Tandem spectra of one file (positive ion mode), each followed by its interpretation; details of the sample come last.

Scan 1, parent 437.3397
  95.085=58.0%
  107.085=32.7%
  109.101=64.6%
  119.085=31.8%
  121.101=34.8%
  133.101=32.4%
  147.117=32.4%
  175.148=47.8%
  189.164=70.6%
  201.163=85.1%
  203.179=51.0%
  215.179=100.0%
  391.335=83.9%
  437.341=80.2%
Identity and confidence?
Fragments: 391.335 C29H43+, 215.179 C16H23+, 201.163 C15H21+, 189.164 C14H21+, 109.101 C8H13+, 95.085 C7H11+. The ion is C30H45O2+. Observed at 422 s.

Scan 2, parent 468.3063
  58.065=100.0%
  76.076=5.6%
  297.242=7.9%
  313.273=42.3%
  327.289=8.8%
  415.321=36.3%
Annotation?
Assigned ions: 327.289 C20H39O3+, 313.273 C19H37O3+, 297.242 C18H33O3+, 58.065 C3H8N+. The ion is C22H47NO7P+. Observed at 424 s.

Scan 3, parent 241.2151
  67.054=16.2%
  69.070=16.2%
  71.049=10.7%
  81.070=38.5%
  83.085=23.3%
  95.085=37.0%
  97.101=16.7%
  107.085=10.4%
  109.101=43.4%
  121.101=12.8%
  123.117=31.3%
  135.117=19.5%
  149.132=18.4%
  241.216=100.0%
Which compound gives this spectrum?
Fragment formulas: 109.101 C8H13+, 95.085 C7H11+, 81.070 C6H9+. The ion is C15H29O2+. Observed at 428 s.

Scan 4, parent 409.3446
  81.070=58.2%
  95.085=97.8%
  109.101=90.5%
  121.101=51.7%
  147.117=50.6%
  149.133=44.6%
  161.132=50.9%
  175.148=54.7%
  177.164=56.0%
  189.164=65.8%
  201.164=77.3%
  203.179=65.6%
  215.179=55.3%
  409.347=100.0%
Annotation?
Fragments: 203.179 C15H23+, 201.164 C15H21+, 189.164 C14H21+, 109.101 C8H13+, 95.085 C7H11+, 81.070 C6H9+. The ion is C29H45O+. Observed at 432 s.

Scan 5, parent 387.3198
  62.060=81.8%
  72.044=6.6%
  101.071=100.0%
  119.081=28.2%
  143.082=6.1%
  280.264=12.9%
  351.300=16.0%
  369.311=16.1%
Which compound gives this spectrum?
Main product ions: 369.311 C21H41N2O3+, 351.300 C21H39N2O2+, 280.264 C18H34NO+, 119.081 C4H11N2O2+, 101.071 C4H9N2O+, 62.060 C2H8NO+. Likely formula C21H42N2O4 ([M+H]+, ion C21H43N2O4+). Likely class: Carboxylic acids and derivatives. Observed at 435 s.

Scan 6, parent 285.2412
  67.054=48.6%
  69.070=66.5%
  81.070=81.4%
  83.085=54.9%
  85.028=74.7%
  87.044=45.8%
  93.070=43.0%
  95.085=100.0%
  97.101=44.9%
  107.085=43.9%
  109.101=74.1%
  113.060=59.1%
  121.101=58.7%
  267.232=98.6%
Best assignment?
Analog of FA 18:2;O; mass difference -12.0000, -C. (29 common, 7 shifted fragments) Formula C17H32O3, [M+H]+. The formula is firmer than the structure. Observed at 435 s.

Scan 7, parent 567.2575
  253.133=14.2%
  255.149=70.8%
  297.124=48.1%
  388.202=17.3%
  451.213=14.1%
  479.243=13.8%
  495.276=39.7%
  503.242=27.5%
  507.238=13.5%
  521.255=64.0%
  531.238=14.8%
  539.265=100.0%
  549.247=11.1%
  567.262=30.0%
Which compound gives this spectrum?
Fragments: 539.265 C32H35N4O4+, 521.255 C32H33N4O3+, 255.149 C16H19N2O+. Likely formula C33H34N4O5 ([M+H]+, ion C33H35N4O5+). Observed at 440 s.

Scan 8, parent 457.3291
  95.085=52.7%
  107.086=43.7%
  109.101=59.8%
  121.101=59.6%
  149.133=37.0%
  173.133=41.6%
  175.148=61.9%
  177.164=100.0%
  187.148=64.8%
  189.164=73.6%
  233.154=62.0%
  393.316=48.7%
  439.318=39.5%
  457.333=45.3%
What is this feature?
Peaks explained: 189.164 C14H21+, 177.164 C13H21+. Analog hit: Betulonic acid | C=C(C)C1CCC2(C(=O)O)CCC3(C)C(CCC4C5(C)CCC(=O)C(C)(C)C5CCC43C)C12 | [M+H]+ | delta +1.9793 | +O -CH2. (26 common, 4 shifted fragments) Ion C29H45O4+, neutral C29H44O4. The formula is firmer than the structure. Observed at 441 s.

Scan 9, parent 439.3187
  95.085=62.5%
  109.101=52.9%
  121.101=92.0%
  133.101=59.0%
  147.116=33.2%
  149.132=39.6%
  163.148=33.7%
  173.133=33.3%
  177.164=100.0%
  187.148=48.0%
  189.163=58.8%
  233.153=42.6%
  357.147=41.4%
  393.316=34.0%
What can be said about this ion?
Fragments: 177.164 C13H21+, 121.101 C9H13+. The ion is C29H43O3+. Possibly an in-source product of scan 8. Observed at 441 s.

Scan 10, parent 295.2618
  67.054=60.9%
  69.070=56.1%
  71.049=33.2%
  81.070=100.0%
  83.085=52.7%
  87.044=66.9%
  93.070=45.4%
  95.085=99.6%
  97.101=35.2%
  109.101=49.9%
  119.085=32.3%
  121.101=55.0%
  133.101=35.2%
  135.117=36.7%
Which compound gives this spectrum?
Peaks explained: 121.101 C9H13+, 95.085 C7H11+, 87.044 C4H7O2+, 81.070 C6H9+, 69.070 C5H9+, 67.054 C5H7+. The ion is C19H35O2+. Observed at 447 s.

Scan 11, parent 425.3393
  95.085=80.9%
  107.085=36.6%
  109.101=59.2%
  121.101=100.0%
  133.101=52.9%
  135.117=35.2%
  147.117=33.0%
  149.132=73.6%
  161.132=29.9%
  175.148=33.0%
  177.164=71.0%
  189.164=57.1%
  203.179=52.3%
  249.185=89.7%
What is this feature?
Main product ions: 249.185 C16H25O2+, 121.101 C9H13+, 95.085 C7H11+. The ion is C29H45O2+. Observed at 448 s.

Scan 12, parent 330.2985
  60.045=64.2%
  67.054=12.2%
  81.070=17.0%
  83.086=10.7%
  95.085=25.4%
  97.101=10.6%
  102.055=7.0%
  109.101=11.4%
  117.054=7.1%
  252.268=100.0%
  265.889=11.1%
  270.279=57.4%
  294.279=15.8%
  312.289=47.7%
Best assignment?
Assigned ions: 312.289 C19H38NO2+, 270.279 C17H36NO+, 252.268 C17H34N+, 95.085 C7H11+, 81.070 C6H9+, 60.045 C2H6NO+. Likely formula C19H39NO3 ([M+H]+, ion C19H40NO3+). Observed at 454 s.

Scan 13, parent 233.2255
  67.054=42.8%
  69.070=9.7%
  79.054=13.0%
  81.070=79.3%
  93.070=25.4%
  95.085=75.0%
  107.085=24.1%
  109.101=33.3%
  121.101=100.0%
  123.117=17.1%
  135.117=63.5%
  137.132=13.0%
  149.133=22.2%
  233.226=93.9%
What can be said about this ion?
Main product ions: 135.117 C10H15+, 121.101 C9H13+, 95.085 C7H11+, 81.070 C6H9+. The ion is C17H29+. Observed at 456 s.

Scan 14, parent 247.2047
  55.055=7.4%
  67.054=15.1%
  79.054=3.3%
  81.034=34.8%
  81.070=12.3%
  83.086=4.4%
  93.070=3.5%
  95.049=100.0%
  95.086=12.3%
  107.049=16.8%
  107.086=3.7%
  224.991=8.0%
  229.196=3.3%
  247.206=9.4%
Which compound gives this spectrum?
The ion is C17H27O+. Observed at 456 s.

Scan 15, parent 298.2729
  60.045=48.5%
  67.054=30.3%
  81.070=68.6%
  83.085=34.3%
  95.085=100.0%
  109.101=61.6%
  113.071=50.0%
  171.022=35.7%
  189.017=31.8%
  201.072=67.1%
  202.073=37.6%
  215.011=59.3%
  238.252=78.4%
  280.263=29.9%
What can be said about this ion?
Peaks explained: 238.252 C16H32N+, 95.085 C7H11+, 81.070 C6H9+. The ion is C18H36NO2+. Observed at 460 s.
Structure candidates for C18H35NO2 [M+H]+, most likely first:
- CCCCCCC=CCCCCCC(O)C(C)NC(C)=O (in silico) 0.08
- other 0.92

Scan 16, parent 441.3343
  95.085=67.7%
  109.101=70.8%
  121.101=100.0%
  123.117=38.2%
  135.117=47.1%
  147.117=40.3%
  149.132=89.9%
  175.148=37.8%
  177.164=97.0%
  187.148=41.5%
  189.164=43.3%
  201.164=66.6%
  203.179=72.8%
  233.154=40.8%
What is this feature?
The ion is C29H45O3+. Observed at 462 s.

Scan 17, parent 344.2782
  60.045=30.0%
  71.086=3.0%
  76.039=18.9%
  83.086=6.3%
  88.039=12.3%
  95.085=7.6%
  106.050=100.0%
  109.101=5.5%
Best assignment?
Fragment formulas: 106.050 C3H8NO3+, 95.085 C7H11+, 88.039 C3H6NO2+, 60.045 C2H6NO+. [M+H]+, C19H37NO4, CCCCCCCCCCCCCCCC(=O)NC(CO)C(=O)O, Ser-C16:0 [level 2] Chain isomers are possible. Observed at 462 s.

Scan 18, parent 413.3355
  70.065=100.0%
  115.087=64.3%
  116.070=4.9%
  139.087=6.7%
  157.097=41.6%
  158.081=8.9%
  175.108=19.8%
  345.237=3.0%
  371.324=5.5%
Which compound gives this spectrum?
Fragments: 157.097 C7H13N2O2+, 115.087 C5H11N2O+, 70.065 C4H8N+. Likely formula C23H44N2O4 ([M+H]+, ion C23H45N2O4+). Observed at 462 s.

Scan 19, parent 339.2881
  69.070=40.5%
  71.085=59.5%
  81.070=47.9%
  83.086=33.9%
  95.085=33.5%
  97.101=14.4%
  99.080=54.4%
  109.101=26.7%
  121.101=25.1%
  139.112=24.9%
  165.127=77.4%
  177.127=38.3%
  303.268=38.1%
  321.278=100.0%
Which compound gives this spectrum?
Fragments: 321.278 C21H37O2+, 165.127 C11H17O+, 99.080 C6H11O+, 81.070 C6H9+, 71.085 C5H11+, 69.070 C5H9+. The ion is C21H39O3+. Observed at 466 s.

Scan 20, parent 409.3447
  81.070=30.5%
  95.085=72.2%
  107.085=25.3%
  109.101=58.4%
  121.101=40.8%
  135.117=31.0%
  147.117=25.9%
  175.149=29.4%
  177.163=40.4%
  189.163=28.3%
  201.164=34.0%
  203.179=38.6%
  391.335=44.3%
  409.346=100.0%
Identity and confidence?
Fragments: 391.335 C29H43+, 109.101 C8H13+, 95.085 C7H11+. Level 3: related to the [M+H-H2O]+ ion of methyl betulonate, C=C(C)C1CCC2(C(=O)OC)CCC3(C)C(CCC4C5(C)CCC(=O)C(C)(C)C5CCC43C)C12, with -C2H2O (-42.0106 Da). 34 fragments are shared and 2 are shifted. Ion formula C29H45O+. The link is tentative. Observed at 467 s.

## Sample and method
Sample origin: Gorilla gorilla
MS platform: Q Exactive
Study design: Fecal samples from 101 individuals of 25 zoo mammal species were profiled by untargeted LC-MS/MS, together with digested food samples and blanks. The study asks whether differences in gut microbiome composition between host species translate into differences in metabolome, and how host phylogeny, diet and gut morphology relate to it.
Method: LC-MS/MS, Q Exactive, DDA
Extract: 50% methanol
Material: feces
Study: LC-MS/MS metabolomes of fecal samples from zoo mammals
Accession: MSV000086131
